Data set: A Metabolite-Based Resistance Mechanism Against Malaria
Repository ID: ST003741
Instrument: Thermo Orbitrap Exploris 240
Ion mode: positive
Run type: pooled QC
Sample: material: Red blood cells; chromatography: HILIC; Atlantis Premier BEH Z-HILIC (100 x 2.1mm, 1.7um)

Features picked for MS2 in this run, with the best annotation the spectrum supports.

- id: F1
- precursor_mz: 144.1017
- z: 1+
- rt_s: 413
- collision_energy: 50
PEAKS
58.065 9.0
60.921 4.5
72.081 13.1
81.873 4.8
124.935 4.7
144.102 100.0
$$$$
Fragments: 72.081 C4H10N+, 58.065 C3H8N+. Composition C7H14NO2+; not identified further.

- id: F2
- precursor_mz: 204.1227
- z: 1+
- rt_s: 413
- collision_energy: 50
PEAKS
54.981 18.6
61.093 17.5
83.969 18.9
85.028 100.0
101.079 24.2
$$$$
Composition C9H18NO4+; not identified further.

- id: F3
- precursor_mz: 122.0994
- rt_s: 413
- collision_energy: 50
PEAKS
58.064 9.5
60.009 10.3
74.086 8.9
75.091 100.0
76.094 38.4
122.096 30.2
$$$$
Not annotated.

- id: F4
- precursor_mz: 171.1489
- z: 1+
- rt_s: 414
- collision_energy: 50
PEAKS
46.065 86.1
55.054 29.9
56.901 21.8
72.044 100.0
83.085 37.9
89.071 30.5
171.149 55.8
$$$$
Assigned ions: 83.085 C6H11+, 72.044 C3H6NO+, 46.065 C2H8N+. C9H18N2O, seen as [M+H]+; assigned to 3-Cyclohexyl-1,1-dimethylurea, CN(C)C(=O)NC1CCCCC1. Class: Organic carbonic acids and derivatives.
Candidates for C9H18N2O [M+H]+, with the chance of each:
3-Cyclohexyl-1,1-dimethylurea, CN(C)C(=O)NC1CCCCC1, p=0.92
not listed, p=0.08

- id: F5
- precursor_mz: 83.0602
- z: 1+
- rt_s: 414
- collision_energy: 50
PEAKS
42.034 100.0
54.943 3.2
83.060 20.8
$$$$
Composition C4H7N2+; not identified further.

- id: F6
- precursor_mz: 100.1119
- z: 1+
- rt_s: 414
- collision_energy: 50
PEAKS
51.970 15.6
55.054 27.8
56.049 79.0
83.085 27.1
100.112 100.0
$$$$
Likely formula C6H13N ([M+H]+, ion C6H14N+).
Candidates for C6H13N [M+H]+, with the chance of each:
2,2,3-trimethylcyclopropan-1-amine, CC1C(N)C1(C)C, p=0.28
Cyclohexylamine, NC1CCCCC1, p=0.06
2-ethyl-3-methylcyclopropan-1-amine, CCC1C(C)C1N, p=0.05
not listed, p=0.61

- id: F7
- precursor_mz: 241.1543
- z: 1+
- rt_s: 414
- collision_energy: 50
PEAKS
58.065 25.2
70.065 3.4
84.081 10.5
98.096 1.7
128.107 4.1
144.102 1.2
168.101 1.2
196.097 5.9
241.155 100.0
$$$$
Composition C12H21N2O3+; not identified further.
Candidates, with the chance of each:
N,N-dimethyl-prolyl-proline, C[N+]1(C)CCCC1C(=O)N1CCCC1C(=O)O as [M]+, p=0.30
CN(C)CCC=CC(=O)N1CCCC1C(=O)O as [M+H]+ (in silico), p=0.03
not listed, p=0.67

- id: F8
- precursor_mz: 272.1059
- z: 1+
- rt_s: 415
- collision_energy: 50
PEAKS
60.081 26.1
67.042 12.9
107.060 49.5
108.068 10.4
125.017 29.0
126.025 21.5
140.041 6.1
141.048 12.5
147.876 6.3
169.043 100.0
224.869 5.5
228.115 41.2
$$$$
Composition C11H18N3O3S+; not identified further.

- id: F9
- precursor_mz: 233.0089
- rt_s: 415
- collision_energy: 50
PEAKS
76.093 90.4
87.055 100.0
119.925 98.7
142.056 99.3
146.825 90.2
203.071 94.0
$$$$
Unknown.

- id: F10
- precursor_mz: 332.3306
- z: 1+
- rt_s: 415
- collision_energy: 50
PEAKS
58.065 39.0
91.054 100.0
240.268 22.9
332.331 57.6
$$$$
[M]+ of C23H42N: Benzyl-dimethyl-tetradecylammonium, CCCCCCCCCCCCCC[N+](C)(C)Cc1ccccc1, or an isomer much like it.
Candidates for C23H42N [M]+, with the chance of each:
Benzyl-dimethyl-tetradecylammonium, CCCCCCCCCCCCCC[N+](C)(C)Cc1ccccc1, p=0.97
not listed, p=0.03

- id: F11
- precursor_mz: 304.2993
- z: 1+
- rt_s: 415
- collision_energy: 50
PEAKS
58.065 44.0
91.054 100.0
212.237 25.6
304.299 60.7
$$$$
Peaks explained: 91.054 C7H7+, 58.065 C3H8N+. [M]+ of C21H38N: Benzododecinium, CCCCCCCCCCCC[N+](C)(C)Cc1ccccc1, or an isomer much like it.
Candidates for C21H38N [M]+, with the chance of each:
Benzododecinium, CCCCCCCCCCCC[N+](C)(C)Cc1ccccc1, p=0.97
not listed, p=0.03

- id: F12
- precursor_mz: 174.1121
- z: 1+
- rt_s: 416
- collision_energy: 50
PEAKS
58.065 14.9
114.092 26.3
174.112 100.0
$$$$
Peaks explained: 114.092 C6H12NO+, 58.065 C3H8N+. Composition C8H16NO3+; not identified further.
Candidates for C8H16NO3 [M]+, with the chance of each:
(4,4-dimethylmorpholin-4-ium-2-yl) acetate, CC(=O)OC1C[N+](C)(C)CCO1, p=0.15
COC(=O)C1CC(O)C[N+]1(C)C (in silico), p=0.03
not listed, p=0.82
